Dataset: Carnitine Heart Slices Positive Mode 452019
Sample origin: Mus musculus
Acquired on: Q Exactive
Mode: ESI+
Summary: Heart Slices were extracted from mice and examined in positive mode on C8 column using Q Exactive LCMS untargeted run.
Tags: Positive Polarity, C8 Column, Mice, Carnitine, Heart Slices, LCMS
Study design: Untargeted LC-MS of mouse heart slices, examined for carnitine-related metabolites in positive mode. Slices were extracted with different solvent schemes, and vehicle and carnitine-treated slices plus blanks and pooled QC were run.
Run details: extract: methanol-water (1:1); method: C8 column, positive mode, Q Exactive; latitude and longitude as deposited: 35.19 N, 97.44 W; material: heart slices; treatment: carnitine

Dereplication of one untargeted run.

{"SpectrumId": "F1", "RtSeconds": 137, "PrecursorMz": 251.1854, "PrecursorCharge": "1+", "m_z": [55.019, 55.055, 56.966, 57.034, 57.071, 59.050, 60.053, 67.055, 69.070, 71.050, 79.055, 81.070, 83.086, 84.960, 91.055, 93.070, 95.049, 95.086, 97.065, 105.070, 107.086, 109.101, 117.091, 119.086, 121.101, 136.062, 175.133, 182.908, 200.918, 224.926, 226.922, 228.913, 251.184], "int": [1, 3, 3, 7, 3, 100, 3, 5, 3, 1, 3, 6, 3, 2, 3, 3, 2, 6, 2, 2, 2, 2, 14, 2, 2, 2, 2, 2, 2, 1, 3, 2, 2], "assignment": ["", "", "", "C3H5O+", "", "C3H7O+", "", "C5H7+", "", "", "", "C6H9+", "", "", "", "", "", "C7H11+", "", "", "", "", "C6H13O2+", "", "", "", "", "", "", "", "", "", "precursor"]}
Interpretation: Ion C12H27O5+, likely [M+H]+ of C12H26O5; structure open. Class: Organooxygen compounds.
Ranked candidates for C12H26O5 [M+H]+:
- Tetrapropylene glycol, CC(O)COC(C)COC(C)COC(C)CO 0.48
- CC(O)COCC(C)OC(C)COCC(C)O 0.05
- 1-[2-[2-(2-hydroxypropoxy)propoxy]propoxy]propan-2-ol, CC(O)COCC(C)OCC(C)OCC(C)O 0.04
- CC(O)COC(C)COCC(C)OCC(C)O 0.04
- other 0.39

{"SpectrumId": "F2", "RtSeconds": 140, "PrecursorMz": 279.1203, "PrecursorCharge": "1+", "m_z": [55.055, 56.966, 57.034, 57.071, 58.996, 67.055, 69.071, 71.086, 79.055, 81.070, 83.086, 84.960, 91.055, 93.070, 95.050, 95.086, 97.065, 97.101, 105.070, 107.049, 107.086, 109.065, 109.101, 117.070, 119.085, 121.101, 123.080, 131.086, 149.023, 213.922, 234.999, 256.908, 277.104, 277.141, 277.177, 279.120], "int": [13, 11, 7, 10, 9, 27, 15, 9, 18, 36, 9, 9, 13, 18, 12, 27, 8, 4, 15, 9, 12, 8, 15, 11, 10, 9, 8, 7, 60, 7, 26, 7, 8, 20, 7, 100], "assignment": ["C4H7+", "", "C3H5O+", "C4H9+", "", "C5H7+", "C5H9+", "C5H11+", "C6H7+", "C6H9+", "C6H11+", "", "C7H7+", "C7H9+", "C6H7O+", "C7H11+", "C6H9O+", "C7H13+", "C8H9+", "C7H7O+", "C8H11+", "C7H9O+", "C8H13+", "C9H9+", "C9H11+", "C9H13+", "C8H11O+", "C10H11+", "C8H5O3+", "", "", "", "", "", "", "precursor"]}
Interpretation: Ion formula C13H20NaO5+; adduct and structure open. This ion alone may not settle the call.

{"SpectrumId": "F3", "RtSeconds": 144, "PrecursorMz": 238.1415, "PrecursorCharge": "1+", "m_z": [55.055, 55.935, 56.966, 57.034, 57.071, 61.011, 67.055, 69.070, 69.969, 71.050, 71.086, 79.055, 81.070, 83.050, 83.086, 84.960, 86.006, 89.060, 91.055, 93.070, 95.049, 95.086, 97.065, 105.070, 107.086, 109.065, 109.101, 111.080, 119.086, 121.101, 123.080, 135.117, 152.016, 177.011, 193.973, 238.141], "int": [55, 23, 28, 28, 52, 77, 82, 63, 24, 28, 25, 66, 100, 30, 35, 26, 39, 28, 45, 57, 31, 97, 34, 37, 41, 33, 43, 22, 29, 35, 23, 27, 97, 99, 23, 80], "assignment": ["C4H7+", "", "", "C3H5O+", "C4H9+", "", "C5H7+", "C5H9+", "", "C4H7O+", "C5H11+", "C6H7+", "C6H9+", "C5H7O+", "C6H11+", "", "", "", "C7H7+", "C7H9+", "C6H7O+", "C7H11+", "C6H9O+", "C8H9+", "C8H11+", "C7H9O+", "C8H13+", "C7H11O+", "C9H11+", "C9H13+", "C8H11O+", "C10H15+", "", "", "", "precursor"]}
Interpretation: Ion formula C11H21NNaO3+; adduct and structure open. This ion alone may not settle the call.
